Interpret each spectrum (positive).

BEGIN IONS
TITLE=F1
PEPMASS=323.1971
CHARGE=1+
72.0816 100 C4H10N+
107.0498 87 C7H7O+
217.1553 68 C10H21N2O3+
218.1586 13
108.0531 10
323.1971 9 precursor
73.0849 5
118.0869 5 C5H12NO2+
55.0552 3
211.0692 2
70.0659 2
171.1497 2
END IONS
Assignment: Ion C17H27N2O4+, likely [M+H]+ of C17H26N2O4; structure open. Likely class: Carboxylic acids and derivatives. Observed at 416 s.

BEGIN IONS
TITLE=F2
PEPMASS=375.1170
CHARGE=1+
375.1165 100 precursor
169.0590 18 C5H10N2NaO3+
151.0485 16 C5H8N2NaO2+
136.0623 15
152.0324 12 C5H7NNaO3+
243.1068 10
247.0586 10 C11H12NaO5+
123.0535 9 C4H8N2NaO+
137.0596 9 C8H9O2+
107.0499 9 C7H7O+
84.0816 6 C5H10N+
201.0534 6 C10H10NaO3+
358.0904 6
124.0380 4 C4H7NNaO2+
330.0941 4
242.1044 3 C11H16NO5+
250.0721 3 C12H12NO5+
137.0671 3
85.0846 3
85.0291 2 C4H5O2+
98.0971 2 C6H12N+
178.0506 2 C9H8NO3+
229.0482 2 C11H10NaO4+
144.1017 2
108.0531 2
133.0652 1 C9H9O+
213.0648 1 C10H10N2NaO2+
307.1587 1
END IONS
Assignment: Ion C16H20N2NaO7+, likely [M+Na]+ of C16H20N2O7; structure open. Likely class: Carboxylic acids and derivatives. Observed at 417 s.

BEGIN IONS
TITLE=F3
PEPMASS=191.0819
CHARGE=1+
133.0654 100 C9H9O+ (CH2N2O lost)
191.0819 69 precursor
149.0714 60 C8H9N2O+ (C2H2O lost)
105.0705 53 C8H9+ (C2H2N2O2 lost)
136.0761 44 C8H10NO+ (C2HNO lost)
164.0710 24 C9H10NO2+ (HCN lost)
131.0862 21
91.0549 19 C7H7+
58.0660 18
133.1018 18
173.1332 18
149.0963 18
107.0864 15 C8H11+ (C2N2O2 lost)
118.0660 14 C8H8N+ (C2H3NO2 lost)
121.0655 14 C8H9O+ (C2H2N2O lost)
145.1017 14
119.0860 13 C9H11+ (CN2O2 lost)
174.0556 13 C10H8NO2+ (NH3 lost)
146.0607 13 C9H8NO+ (CH3NO lost)
121.1017 11
148.0757 11 C9H10NO+ (HNCO lost)
173.0716 10 C10H9N2O+ (H2O lost)
119.0499 10 C8H7O+ (C2H4N2O lost)
107.0500 10 C7H7O+ (C3H4N2O lost)
93.0704 9 C7H9+ (C3H2N2O2 lost)
135.0805 9 C9H11O+ (CN2O lost)
164.1072 9
174.0917 9
END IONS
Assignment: Tentative composition C10H11N2O2+. Observed at 417 s.

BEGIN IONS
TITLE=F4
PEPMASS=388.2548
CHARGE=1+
89.0605 100 C4H9O2+
371.2286 88 C16H35O9+ (NH3 lost)
133.0865 41 C6H13O3+
372.2322 18
177.1127 15 C8H17O4+
388.2554 10 precursor
90.0638 4
87.0448 4 C4H7O2+
283.1757 3
327.2023 3
134.0898 3
221.1399 2
107.0712 2
END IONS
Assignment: Octaethylene glycol, OCCOCCOCCOCCOCCOCCOCCOCCO; C16H34O9, [M+NH4]+. No standard was run. Likely class: Organooxygen compounds. Observed at 418 s.
Candidates for C16H34O9 [M+NH4]+, with the chance of each: Octaethylene glycol, OCCOCCOCCOCCOCCOCCOCCOCCO 0.91 | none of these 0.09

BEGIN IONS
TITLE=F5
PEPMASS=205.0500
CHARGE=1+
159.0445 100 C10H7O2+ (CH2O2 lost)
149.0237 34 C8H5O3+ (C3H4O lost)
81.0343 32 C5H5O+
116.0533 31
85.0292 29 C4H5O2+
97.0291 23 C5H5O2+
131.0496 23 C9H7O+ (C2H2O3 lost)
69.0343 21 C4H5O+
109.0291 18 C6H5O2+ (C5H4O2 lost)
160.0480 18
127.0395 16
146.0610 11
88.0223 11
160.0760 10
111.0446 10
188.0715 10
187.0869 10
178.0867 9
99.0448 9
103.0548 8 C8H7+
57.0707 7
187.0607 7
129.0551 6
162.0794 5
83.0498 5
113.0351 3
105.0707 3
73.0290 2
END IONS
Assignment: The ion is C11H9O4+. Observed at 419 s.

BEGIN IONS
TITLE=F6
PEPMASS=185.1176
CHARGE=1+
167.1071 100 C10H15O2+ (H2O lost)
93.0706 85 C7H9+ (C3H8O3 lost)
149.0966 84 C10H13O+ (2 H2O lost)
109.0654 61 C7H9O+ (C3H8O2 lost)
121.1018 53 C9H13+ (CH2O2 + H2O lost)
131.0861 43 C10H11+ (3 H2O lost)
111.0811 32 C7H11O+ (C3H6O2 lost)
149.0715 19
91.0549 16 C7H7+ (C3H10O3 lost)
167.0841 15
126.0555 15
168.1113 15
150.1000 13
144.0660 12
75.0449 11 C3H7O2+
121.0766 10
81.0705 9 C6H9+
79.0550 9 C6H7+
168.1389 8
107.0611 8
107.0862 8 C8H11+ (C2H6O3 lost)
132.0895 7
85.0291 7 C4H5O2+
122.1051 7
94.0739 6
137.0715 6
110.0686 5
69.0343 5 C4H5O+
END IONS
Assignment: The ion is C10H17O3+. Observed at 419 s.

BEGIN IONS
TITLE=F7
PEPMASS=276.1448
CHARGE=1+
106.0505 100 C3H8NO3+
60.0453 83 C2H6NO+
258.1345 56 C12H20NO5+ (H2O lost)
88.0401 41 C3H6NO2+
276.1461 34 precursor
97.1020 32 C7H13+
212.1287 30 C11H18NO3+ (CH2O2 + H2O lost)
125.0967 30 C8H13O+
194.1183 29 C11H16NO2+ (CH6O4 lost)
230.1395 19 C11H20NO4+ (CH2O2 lost)
189.1128 17 C9H17O4+ (C3H5NO2 lost)
83.0863 14 C6H11+
259.1378 12
70.0661 10 C4H8N+
55.0551 9 C4H7+
240.1230 9
107.0860 8 C8H11+
213.1314 6
195.1220 6
131.0495 6 C9H7O+
107.0497 5 C7H7O+
79.0550 5 C6H7+
67.0551 5 C5H7+
259.1117 3
81.0705 3
231.1424 3
69.0706 2
98.1051 2
END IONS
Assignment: Ion C12H22NO6+, likely [M+H]+ of C12H21NO6; structure open. Observed at 419 s.
Candidates for C12H21NO6 [M+H]+, with the chance of each: O=C(O)CCCCCCCC(=O)NC(CO)C(=O)O (in silico) 0.14 | none of these 0.86

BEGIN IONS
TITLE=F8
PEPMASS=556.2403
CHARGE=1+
131.0497 100 C9H7O+
161.0602 97 C10H9O2+
137.0601 81 C8H9O2+
163.0759 60 C10H11O2+
119.0498 49 C8H7O+
151.0758 33 C9H11O2+
179.0710 26 C10H11O3+
311.1287 24
341.1395 23
103.0550 21 C8H7+
133.0652 21 C9H9O+
395.1141 21
147.0445 19 C9H7O2+
91.0550 18 C7H7+
359.1497 16
175.0760 15 C11H11O2+
187.0758 15 C12H11O2+
105.0705 14 C8H9+
205.0863 13 C12H13O3+
162.0648 12
85.0293 11 C4H5O2+
309.1135 9
133.0289 9 C8H5O2+
132.0530 9
193.0864 9 C11H13O3+
109.0656 8 C7H9O+
105.0342 8 C7H5O+
323.1278 8
END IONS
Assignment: The ion is C26H38NO12+. Observed at 421 s.

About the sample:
Source: Cyrtopodium glutiniferum
MS platform: Q Exactive Plus
Preparation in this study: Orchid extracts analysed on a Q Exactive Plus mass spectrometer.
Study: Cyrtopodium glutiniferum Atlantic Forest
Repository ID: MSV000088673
